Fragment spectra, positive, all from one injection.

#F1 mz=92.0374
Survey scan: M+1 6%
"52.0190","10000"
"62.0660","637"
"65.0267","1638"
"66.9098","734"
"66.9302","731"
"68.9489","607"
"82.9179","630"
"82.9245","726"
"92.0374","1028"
No confident match or formula. Observed at 6.3 min. Collision energy 35.

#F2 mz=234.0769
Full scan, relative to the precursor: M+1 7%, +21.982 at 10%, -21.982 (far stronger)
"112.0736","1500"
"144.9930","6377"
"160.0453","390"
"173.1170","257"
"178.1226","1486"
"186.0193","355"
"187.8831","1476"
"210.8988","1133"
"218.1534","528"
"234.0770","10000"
Ion formula C7H17NNaO4S+; adduct and structure open. This ion alone may not settle the call. Observed at 8.1 min. Collision energy 35.
Peaks:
  m/z 112.0736 C4H11NNaO+
  m/z 144.9930 C3H6NaO3S+ (loss of C4H11NO)
  m/z 234.0770 precursor

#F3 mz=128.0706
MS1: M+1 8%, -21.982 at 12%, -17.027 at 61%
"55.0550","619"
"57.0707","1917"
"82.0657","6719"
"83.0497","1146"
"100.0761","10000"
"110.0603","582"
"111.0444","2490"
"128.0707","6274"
Ion formula C6H10NO2+; adduct and structure open. Observed at 8.0 min. Collision energy 35.
Peaks:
  m/z 55.0550 C4H7+ (loss of C2H3NO2)
  m/z 57.0707 C4H9+ (loss of C2HNO2)
  m/z 82.0657 C5H8N+ (loss of CH2O2)
  m/z 83.0497 C5H7O+ (loss of CH3NO)
  m/z 100.0761 C5H10NO+ (loss of CO)
  m/z 110.0603 C6H8NO+ (loss of H2O)
  m/z 111.0444 C6H7O2+ (loss of NH3)
  m/z 128.0707 precursor

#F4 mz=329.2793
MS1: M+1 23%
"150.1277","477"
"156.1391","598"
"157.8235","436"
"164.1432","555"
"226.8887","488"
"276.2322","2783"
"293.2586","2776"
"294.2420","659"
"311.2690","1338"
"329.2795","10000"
Ion formula C18H37N2O3+; adduct and structure open. Observed at 7.0 min. Collision energy 35.
Peaks:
  m/z 150.1277 C10H16N+
  m/z 156.1391 C9H18NO+
  m/z 164.1432 C11H18N+
  m/z 276.2322 C18H30NO+ (loss of 2 H2O + NH3)
  m/z 293.2586 C18H33N2O+ (loss of 2 H2O)
  m/z 329.2795 precursor

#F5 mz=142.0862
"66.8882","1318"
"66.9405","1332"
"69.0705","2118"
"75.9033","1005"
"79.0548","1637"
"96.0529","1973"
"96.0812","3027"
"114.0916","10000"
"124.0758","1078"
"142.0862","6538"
Ion formula C7H12NO2+; adduct and structure open. Observed at 5.1 min. Collision energy 35.
Peaks:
  m/z 69.0705 C5H9+ (loss of C2H3NO2)
  m/z 79.0548 C6H7+ (loss of CH5NO2)
  m/z 96.0812 C6H10N+ (loss of CH2O2)
  m/z 114.0916 C6H12NO+ (loss of CO)
  m/z 124.0758 C7H10NO+ (loss of H2O)
  m/z 142.0862 precursor

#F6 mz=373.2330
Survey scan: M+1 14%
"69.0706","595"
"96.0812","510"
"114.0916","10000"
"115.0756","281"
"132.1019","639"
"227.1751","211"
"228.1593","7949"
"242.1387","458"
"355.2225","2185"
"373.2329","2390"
Likely formula C18H32N2O6 ([M+H]+, ion C18H33N2O6+). Observed at 8.1 min. Collision energy 35.
Chance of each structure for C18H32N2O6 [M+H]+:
  O=C(O)CCCCCNC(=O)CCCCCNC(=O)CCCCC(=O)O (in silico) 0.16
  O=C(O)CCCCCNC(=O)CCCCC(=O)NCCCCCC(=O)O 0.05
  something else 0.79
Peaks:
  m/z 69.0706 C5H9+
  m/z 96.0812 C6H10N+
  m/z 114.0916 C6H12NO+
  m/z 132.1019 C6H14NO2+
  m/z 228.1593 C12H22NO3+
  m/z 242.1387 C12H20NO4+
  m/z 373.2329 precursor

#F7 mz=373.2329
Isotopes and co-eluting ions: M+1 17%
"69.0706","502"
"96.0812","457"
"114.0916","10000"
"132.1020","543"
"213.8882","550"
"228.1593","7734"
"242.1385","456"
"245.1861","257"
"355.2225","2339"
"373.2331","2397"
Ion formula C18H33N2O6+; adduct and structure open. Observed at 8.5 min. Collision energy 35.
Peaks:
  m/z 69.0706 C5H9+
  m/z 96.0812 C6H10N+
  m/z 114.0916 C6H12NO+
  m/z 132.1020 C6H14NO2+
  m/z 228.1593 C12H22NO3+
  m/z 242.1385 C12H20NO4+
  m/z 373.2331 precursor

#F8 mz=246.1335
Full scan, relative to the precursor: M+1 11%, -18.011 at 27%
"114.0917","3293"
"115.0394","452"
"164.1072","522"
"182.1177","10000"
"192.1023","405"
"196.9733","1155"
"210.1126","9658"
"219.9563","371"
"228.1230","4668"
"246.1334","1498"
Ion formula C11H20NO5+; adduct and structure open. Observed at 7.4 min. Collision energy 35.
Peaks:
  m/z 114.0917 C6H12NO+
  m/z 115.0394 C5H7O3+
  m/z 164.1072 C10H14NO+ (loss of CH6O4)
  m/z 182.1177 C10H16NO2+ (loss of CH2O2 + H2O)
  m/z 192.1023 C11H14NO2+ (loss of 3 H2O)
  m/z 210.1126 C11H16NO3+ (loss of 2 H2O)
  m/z 228.1230 C11H18NO4+ (loss of H2O)
  m/z 246.1334 precursor

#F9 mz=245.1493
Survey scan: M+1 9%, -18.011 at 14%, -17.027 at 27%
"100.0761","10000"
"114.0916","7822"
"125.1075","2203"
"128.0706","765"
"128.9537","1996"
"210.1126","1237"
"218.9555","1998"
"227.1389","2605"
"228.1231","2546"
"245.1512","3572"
Ion formula C11H21N2O4+; adduct and structure open. Observed at 6.9 min. Collision energy 35.
Peaks:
  m/z 100.0761 C5H10NO+
  m/z 114.0916 C6H12NO+
  m/z 125.1075 C7H13N2+
  m/z 128.0706 C6H10NO2+
  m/z 210.1126 C11H16NO3+ (loss of H2O + NH3)
  m/z 227.1389 C11H19N2O3+ (loss of H2O)
  m/z 228.1231 C11H18NO4+ (loss of NH3)
  m/z 245.1512 precursor

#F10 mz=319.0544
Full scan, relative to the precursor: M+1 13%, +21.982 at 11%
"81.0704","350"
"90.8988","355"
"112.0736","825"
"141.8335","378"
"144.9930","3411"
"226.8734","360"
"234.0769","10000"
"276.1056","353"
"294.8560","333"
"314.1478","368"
Not annotated. Observed at 5.8 min. Collision energy 35.

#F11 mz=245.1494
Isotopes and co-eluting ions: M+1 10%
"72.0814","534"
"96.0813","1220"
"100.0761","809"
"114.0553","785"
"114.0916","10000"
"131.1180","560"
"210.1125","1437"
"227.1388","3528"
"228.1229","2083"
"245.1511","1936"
Likely formula C11H20N2O4 ([M+H]+, ion C11H21N2O4+). Observed at 6.3 min. Collision energy 35.
Peaks:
  m/z 72.0814 C4H10N+
  m/z 96.0813 C6H10N+
  m/z 100.0761 C5H10NO+
  m/z 114.0553 C5H8NO2+
  m/z 114.0916 C6H12NO+
  m/z 131.1180 C6H15N2O+
  m/z 210.1125 C11H16NO3+ (loss of H2O + NH3)
  m/z 227.1388 C11H19N2O3+ (loss of H2O)
  m/z 228.1229 C11H18NO4+ (loss of NH3)
  m/z 245.1511 precursor

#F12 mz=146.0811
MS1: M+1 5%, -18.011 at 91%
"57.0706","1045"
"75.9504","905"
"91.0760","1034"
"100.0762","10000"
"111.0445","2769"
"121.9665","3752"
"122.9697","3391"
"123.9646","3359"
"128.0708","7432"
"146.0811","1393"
Ion formula C6H12NO3+; adduct and structure open. Observed at 7.9 min. Collision energy 35.
Peaks:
  m/z 57.0706 C4H9+ (loss of C2H3NO3)
  m/z 91.0760 C4H11O2+ (loss of C2HNO)
  m/z 100.0762 C5H10NO+ (loss of CH2O2)
  m/z 111.0445 C6H7O2+ (loss of H2O + NH3)
  m/z 128.0708 C6H10NO2+ (loss of H2O)
  m/z 146.0811 precursor

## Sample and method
MS platform: Q Exactive
Time: 0 hours
Treatment: unamended control (no labelled homarine)
Material: marine particulate matter on filter
Setting: Puget Sound seawater, 8 m depth, summer
Method: HILIC positive mode DDA
Latitude and longitude as deposited: 48.15 N, 123.01 W
Project: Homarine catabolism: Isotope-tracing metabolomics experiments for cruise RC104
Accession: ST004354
